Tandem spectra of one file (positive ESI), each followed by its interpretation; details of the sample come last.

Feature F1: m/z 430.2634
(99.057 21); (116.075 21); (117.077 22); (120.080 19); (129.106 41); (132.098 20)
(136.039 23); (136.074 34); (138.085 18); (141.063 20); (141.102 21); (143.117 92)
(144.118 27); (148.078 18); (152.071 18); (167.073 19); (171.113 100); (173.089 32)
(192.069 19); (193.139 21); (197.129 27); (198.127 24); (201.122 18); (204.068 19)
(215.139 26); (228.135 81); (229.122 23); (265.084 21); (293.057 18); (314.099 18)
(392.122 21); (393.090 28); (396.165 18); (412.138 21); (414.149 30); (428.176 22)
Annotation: Not annotated. Retention time: 165 s.

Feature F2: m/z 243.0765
(115.054 5) "C9H7+"; (142.065 5) "C10H8N+"; (152.046 3); (168.066 4); (169.075 7) "C11H9N2+ loss of C2H2O3"; (170.059 42) "C11H8NO+ loss of C2H3NO2"
(171.062 3); (179.061 5) "C12H7N2+ loss of CH2O2 + H2O"; (180.063 7); (187.098 4); (196.061 5); (197.071 100) "C12H9N2O+ loss of CH2O2"
(197.105 4); (198.073 23); (199.078 5); (215.081 79) "C12H11N2O2+ loss of CO"; (216.084 21); (225.064 10) "C13H9N2O2+ loss of H2O"
(241.097 4); (243.077 7) "C13H11N2O3+ precursor"
Annotation: C13H11N2O3+; most likely C13H10N2O3 as [M+H]+. No structure assigned. Retention time: 157 s.
Possible structures for C13H10N2O3 [M+H]+ (probability): Cc1nc(C(=O)O)cc2c1[nH]c1ccc(O)cc12 (in silico), p=8% | 5-(6-hydroxy-1H-indol-3-yl)-1H-pyrrole-2-carboxylic acid, O=C(O)c1ccc(-c2c[nH]c3cc(O)ccc23)[nH]1, p=4% | Cc1nc(C(=O)O)cc2c1[nH]c1cc(O)ccc12 (in silico), p=3% | 5-(4-hydroxy-1H-indol-3-yl)-1H-pyrrole-2-carboxylic acid, O=C(O)c1ccc(-c2c[nH]c3cccc(O)c23)[nH]1, p=3% | not listed, p=82%

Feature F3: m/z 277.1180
(108.044 14) "C6H6NO+"; (110.073 12); (120.078 16); (136.039 32) "C7H6NO2+"; (138.067 9); (146.062 10)
(147.091 28) "C9H11N2+"; (149.021 15) "C8H5O3+"; (149.047 11); (149.066 22); (158.056 9); (162.058 13)
(162.087 20); (165.065 14) "C8H9N2O2+"; (174.052 11); (175.085 16) "C10H11N2O+"; (177.067 10); (180.100 10) "C10H14NO2+ loss of C4H3NO2"
(183.032 10); (185.111 15); (186.084 9); (186.129 11) "C13H16N+ loss of CHNO4"; (189.070 12); (190.015 16)
(191.082 9) "C10H11N2O2+ loss of C4H6O2"; (214.044 10); (215.119 14) "C13H15N2O+ loss of CH2O3"; (219.080 11); (226.035 11); (226.113 10)
(231.111 41) "C13H15N2O2+ loss of CH2O2"; (233.118 10); (257.090 24); (259.107 100) "C14H15N2O3+ loss of H2O"; (260.112 21); (277.116 31) "C14H17N2O4+ precursor"
Annotation: C14H17N2O4+; most likely C14H16N2O4 as [M+H]+. No structure assigned. Retention time: 148 s.

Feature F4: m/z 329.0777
(237.067 3); (249.066 20) "C15H9N2O2+ loss of CH4O4"; (265.061 20) "C15H9N2O3+ loss of CH2O2 + H2O"; (266.064 3); (293.056 100) "C16H9N2O4+ loss of 2 H2O"; (294.059 14)
(311.067 39) "C16H11N2O5+ loss of H2O"; (312.070 7)
Annotation: C16H13N2O6+; most likely C16H12N2O6 as [M+H]+. No structure assigned. Retention time: 87 s.
Possible structures for C16H12N2O6 [M+H]+ (probability): Actinocin, Cc1c2oc3c(C)ccc(C(=O)O)c3nc-2c(C(=O)O)c(N)c1=O, p=11% | not listed, p=89%

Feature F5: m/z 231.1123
(99.081 3); (115.053 7) "C9H7+"; (117.057 4); (118.066 9) "C8H8N+"; (127.055 5) "C10H7+"; (130.064 24) "C9H8N+"
(131.073 5); (132.080 4); (133.076 5); (142.066 4) "C10H8N+ loss of C3H7NO2"; (143.072 66); (144.078 23)
(145.081 7); (145.107 4); (146.060 13) "C9H8NO+ loss of C4H7NO"; (147.070 4); (148.082 4); (154.065 22) "C11H8N+ loss of C2H7NO2"
(155.070 6); (156.079 15); (156.105 4); (157.087 11); (158.023 4); (158.095 100) "C11H12N+ loss of C2H3NO2"
(159.100 21); (162.145 4); (166.069 4); (167.075 7); (168.079 49) "C12H10N+ loss of CH5NO2"; (169.086 14)
(170.093 7); (172.074 5); (176.056 6); (178.048 6); (180.075 4); (188.069 7)
Annotation: Formula C13H14N2O2, ion [M+H]+. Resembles Tetrahydroharman-3-carboxylic acid (c12c([nH]c3ccccc13)C(C)NC(C(=O)O)C2) but not peak for peak; possibly an isomer. (Harmala alkaloids). Retention time: 141 s.

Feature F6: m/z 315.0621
(136.039 5) "C7H6NO2+"; (178.049 7) "C9H8NO3+"; (179.059 4); (190.017 6); (195.055 7) "C12H7N2O+"; (196.059 5)
(207.054 4) "C13H7N2O+"; (208.029 6); (208.097 5); (223.050 9) "C13H7N2O2+ loss of C2H4O4"; (224.039 3); (226.039 7)
(235.051 22); (236.054 4); (251.045 14); (252.048 4); (260.090 3); (279.041 100)
(280.043 22); (297.051 40) "C15H9N2O5+ loss of H2O"; (298.053 8); (299.059 4)
Annotation: C15H11N2O6+; most likely C15H10N2O6 as [M+H]+. No structure assigned. Retention time: 101 s.

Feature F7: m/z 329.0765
(187.144 3); (205.989 4); (209.070 5) "C13H9N2O+"; (221.071 3); (224.000 6); (224.033 4)
(237.066 4) "C14H9N2O2+ loss of C2H4O4"; (249.065 21) "C15H9N2O2+ loss of CH4O4"; (250.068 4); (265.060 23) "C15H9N2O3+ loss of CH2O2 + H2O"; (266.063 6); (267.989 3)
(293.056 100) "C16H9N2O4+ loss of 2 H2O"; (294.060 15); (311.066 46) "C16H11N2O5+ loss of H2O"; (312.069 8)
Annotation: C16H13N2O6+; most likely C16H12N2O6 as [M+H]+. No structure assigned. Retention time: 119 s.
Possible structures for C16H12N2O6 [M+H]+ (probability): Actinocin, Cc1c2oc3c(C)ccc(C(=O)O)c3nc-2c(C(=O)O)c(N)c1=O, p=11% | not listed, p=89%

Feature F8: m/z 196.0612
(108.044 93) "C6H6NO+ loss of C3H4O3"; (109.047 7); (110.059 6) "C6H8NO+ loss of C3H2O3"; (136.038 100) "C7H6NO2+ loss of C2H4O2"; (137.041 9); (150.053 5) "C8H8NO2+ loss of CH2O2"
(178.048 33) "C9H8NO3+ loss of H2O"; (179.052 4)
Annotation: Level 3: C9H9NO4 | [M+H]+ | N-Acetyl Mesalazine or isomer | CC(=O)Nc1ccc(O)c(C(=O)O)c1. Compound class: Benzenoids / Benzene and substituted derivatives. Retention time: 131 s.

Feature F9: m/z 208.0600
(108.043 3); (116.048 15) "C8H6N+ loss of C2H4O4"; (117.058 4); (133.048 3); (134.060 18) "C8H8NO+ loss of C2H2O3"; (136.081 4)
(144.044 33) "C9H6NO+ loss of CH2O2 + H2O"; (145.045 7); (148.038 13) "C8H6NO2+ loss of C2H4O2"; (162.055 100) "C9H8NO2+ loss of CH2O2"; (163.059 15); (163.119 4)
(188.038 3)
Annotation: C10H10NO4+; most likely C10H9NO4 as [M+H]+. No structure assigned. Likely class: Indoles and derivatives. Retention time: 114 s.
Possible structures for C10H9NO4 [M+H]+ (probability): 2-(7-hydroxy-2-oxo-1,3-dihydroindol-3-yl)acetic acid, O=C(O)CC1C(=O)Nc2c(O)cccc21, p=14% | 2-(6-hydroxy-2-oxo-1,3-dihydroindol-3-yl)acetic acid, O=C(O)CC1C(=O)Nc2cc(O)ccc21, p=5% | 2-(5-hydroxy-2-oxo-1,3-dihydroindol-3-yl)acetic acid, O=C(O)CC1C(=O)Nc2ccc(O)cc21 (in silico), p=3% | not listed, p=78%

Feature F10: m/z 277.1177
(108.044 18) "C6H6NO+"; (109.049 4); (120.082 9) "C8H10N+"; (130.066 4); (136.038 13) "C7H6NO2+"; (147.090 4)
(149.021 8); (149.071 4) "C8H9N2O+"; (158.094 4); (160.072 7); (161.073 6); (174.057 4)
(175.089 8); (175.121 4); (188.105 4); (189.067 6) "C10H9N2O2+ loss of C4H8O2"; (189.104 5); (191.082 4) "C10H11N2O2+ loss of C4H6O2"
(203.118 12) "C12H15N2O+ loss of C2H2O3"; (204.117 5); (212.045 4); (214.087 7) "C13H12NO2+ loss of CH5NO2"; (215.090 4); (215.116 6) "C13H15N2O+ loss of CH2O3"
(217.064 5); (229.097 6) "C13H13N2O2+ loss of CH4O2"; (231.113 21) "C13H15N2O2+ loss of CH2O2"; (232.117 5); (233.163 4); (257.093 9)
(258.095 6); (259.107 100) "C14H15N2O3+ loss of H2O"; (260.111 12); (261.086 5) "C13H13N2O4+ loss of CH4"; (275.106 4); (277.119 15) "C14H17N2O4+ precursor"
Annotation: C14H17N2O4+; most likely C14H16N2O4 as [M+H]+. No structure assigned. Retention time: 157 s.

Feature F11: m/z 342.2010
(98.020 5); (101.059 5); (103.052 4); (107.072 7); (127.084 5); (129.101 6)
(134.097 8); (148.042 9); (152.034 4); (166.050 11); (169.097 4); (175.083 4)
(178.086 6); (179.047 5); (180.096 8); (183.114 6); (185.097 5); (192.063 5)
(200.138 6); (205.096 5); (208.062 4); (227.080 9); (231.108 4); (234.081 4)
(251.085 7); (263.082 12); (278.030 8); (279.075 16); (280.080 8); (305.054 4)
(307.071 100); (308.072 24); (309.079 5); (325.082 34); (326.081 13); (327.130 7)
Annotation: Unknown. Retention time: 155 s.

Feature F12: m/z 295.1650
(95.063 4); (97.078 4); (101.060 6) "C5H9O2+"; (110.071 4); (117.074 5); (118.064 4) "C8H8N+"
(119.050 5) "C8H7O+"; (120.082 7) "C8H10N+"; (121.075 5) "C7H9N2+"; (132.084 4); (133.076 19) "C8H9N2+"; (136.075 15) "C8H10NO+"
(137.077 6); (156.079 6) "C11H10N+"; (160.098 6); (165.052 5); (171.120 4); (176.068 4)
(177.100 14); (178.050 4) "C9H8NO3+"; (178.080 4); (178.105 5); (180.102 5) "C10H14NO2+"; (186.023 4)
(187.088 5); (194.113 4); (195.112 100) "C10H15N2O2+"; (196.116 7); (197.127 12) "C10H17N2O2+ loss of C5H6O2"; (203.117 6) "C12H15N2O+ loss of C3H8O3"
(209.127 6) "C11H17N2O2+ loss of C4H6O2"; (231.112 4) "C13H15N2O2+ loss of C2H8O2"; (235.082 4); (277.148 4); (279.074 8); (295.164 98) "C15H23N2O4+ precursor"
Annotation: Composition C15H23N2O4+; not identified further. Retention time: 155 s.

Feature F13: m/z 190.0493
(89.036 9); (95.085 9); (100.927 9); (101.041 11); (103.075 9); (103.955 9)
(105.975 9); (108.043 11) "C6H6NO+ loss of C4H2O2"; (109.054 9); (110.072 9); (116.051 33); (117.056 7)
(118.064 8) "C8H8N+ loss of C2O3"; (119.064 8); (136.042 9); (136.086 11); (137.038 9); (140.051 9)
(141.004 7); (142.064 25); (143.066 8); (144.044 75) "C9H6NO+ loss of CH2O2"; (144.084 8); (145.046 21)
(145.083 8); (149.960 8); (154.967 7); (155.966 10); (158.058 9); (158.093 7)
(162.054 100) "C9H8NO2+ loss of CO"; (163.063 10); (171.987 8); (172.078 8); (179.968 8); (188.108 14)
Annotation: C10H8NO3+; most likely C10H7NO3 as [M+H]+. No structure assigned. Retention time: 119 s.
Possible structures for C10H7NO3 [M+H]+ (probability): Kynurenic acid, O=C(O)c1cc(=O)c2ccccc2[nH]1, p=35% | 8-hydroxy-2-quinolinecarboxylic acid, O=C(O)c1ccc2cccc(O)c2n1, p=5% | not listed, p=60%

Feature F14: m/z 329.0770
(205.989 5); (209.070 5) "C13H9N2O+"; (223.999 5); (224.033 4); (249.065 22) "C15H9N2O2+ loss of CH4O4"; (250.067 4)
(265.061 21) "C15H9N2O3+ loss of CH2O2 + H2O"; (266.061 3); (283.070 4); (293.055 100) "C16H9N2O4+ loss of 2 H2O"; (294.058 17); (311.066 43) "C16H11N2O5+ loss of H2O"
(312.069 8)
Annotation: C16H13N2O6+; most likely C16H12N2O6 as [M+H]+. No structure assigned. Retention time: 117 s.
Possible structures for C16H12N2O6 [M+H]+ (probability): Actinocin, Cc1c2oc3c(C)ccc(C(=O)O)c3nc-2c(C(=O)O)c(N)c1=O, p=11% | not listed, p=89%

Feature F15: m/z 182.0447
(56.042 7); (69.953 7); (93.036 7); (95.056 7); (95.973 17); (97.968 21)
(99.097 8); (100.930 7); (108.043 79) "C6H6NO+ loss of C2H2O3"; (109.031 13); (113.055 8); (118.941 9)
(119.010 8); (120.040 12); (120.079 8); (123.046 14); (124.053 24); (128.936 7)
(128.968 9); (133.070 8); (136.039 49) "C7H6NO2+ loss of CH2O2"; (138.095 7); (139.965 9); (140.017 9)
(141.943 7); (142.998 7); (148.041 8); (149.102 7); (149.968 7); (150.048 7)
(155.076 7); (159.971 7); (164.035 100) "C8H6NO3+ loss of H2O"; (165.036 12); (176.070 7); (179.089 7)
Annotation: C8H8NO4+; most likely C8H7NO4 as [M+H]+. No structure assigned. Retention time: 67 s.
Possible structures for C8H7NO4 [M+H]+ (probability): O=C(O)c1ncc2c(c1O)COC2 (in silico), p=5% | 4-aminophthalic acid, Nc1ccc(C(=O)O)c(C(=O)O)c1, p=4% | 5-formyl-3-hydroxy-2-methylpyridine-4-carboxylic acid, Cc1ncc(C=O)c(C(=O)O)c1O, p=4% | not listed, p=87%

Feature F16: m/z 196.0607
(108.045 91) "C6H6NO+ loss of C3H4O3"; (109.047 8); (110.060 4) "C6H8NO+ loss of C3H2O3"; (136.039 100) "C7H6NO2+ loss of C2H4O2"; (137.043 9); (150.055 6) "C8H8NO2+ loss of CH2O2"
(178.049 41) "C9H8NO3+ loss of H2O"; (179.054 4)
Annotation: Tentative: N-Acetyl Mesalazine (C9H9NO4, [M+H]+), CC(=O)Nc1ccc(O)c(C(=O)O)c1, or a close isomer. Belongs to Benzene and substituted derivatives. Retention time: 92 s.

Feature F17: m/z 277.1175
(96.080 4); (108.045 11) "C6H6NO+"; (109.049 3); (120.082 4); (130.064 3); (131.063 3)
(132.080 3); (136.039 7) "C7H6NO2+"; (146.064 5); (147.053 4); (147.089 5); (149.068 4)
(150.054 4) "C8H8NO2+"; (152.036 3); (159.097 4); (160.074 4) "C10H10NO+"; (164.029 3); (165.066 6) "C8H9N2O2+"
(175.120 3); (189.065 6) "C10H9N2O2+ loss of C4H8O2"; (201.103 4) "C12H13N2O+ loss of C2H4O3"; (202.053 3); (203.116 9) "C12H15N2O+ loss of C2H2O3"; (204.072 4)
(204.128 4); (214.084 6) "C13H12NO2+ loss of CH5NO2"; (215.117 10) "C13H15N2O+ loss of CH2O3"; (217.060 8) "C11H9N2O3+ loss of C3H8O"; (229.099 4); (231.112 23) "C13H15N2O2+ loss of CH2O2"
(242.081 5) "C14H12NO3+ loss of H2O + NH3"; (257.096 5); (259.107 100) "C14H15N2O3+ loss of H2O"; (260.110 19); (261.112 3); (277.116 16) "C14H17N2O4+ precursor"
Annotation: C14H17N2O4+; most likely C14H16N2O4 as [M+H]+. No structure assigned. Retention time: 159 s.

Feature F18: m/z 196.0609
(108.044 89) "C6H6NO+ loss of C3H4O3"; (109.047 7); (110.059 5) "C6H8NO+ loss of C3H2O3"; (136.039 100) "C7H6NO2+ loss of C2H4O2"; (137.042 7); (150.055 6) "C8H8NO2+ loss of CH2O2"
(178.049 36) "C9H8NO3+ loss of H2O"; (179.052 5)
Annotation: C9H9NO4, [M+H]+: N-Acetyl Mesalazine or an isomer (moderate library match). CC(=O)Nc1ccc(O)c(C(=O)O)c1. Class: Benzene and substituted derivatives. Retention time: 93 s.

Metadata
Species: Homo sapiens
Acquired on: maXis
Study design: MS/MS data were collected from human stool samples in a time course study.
Method: maXis instrument, MS/MS
Material: stool
Dataset: Human Stool Study from Human Stool
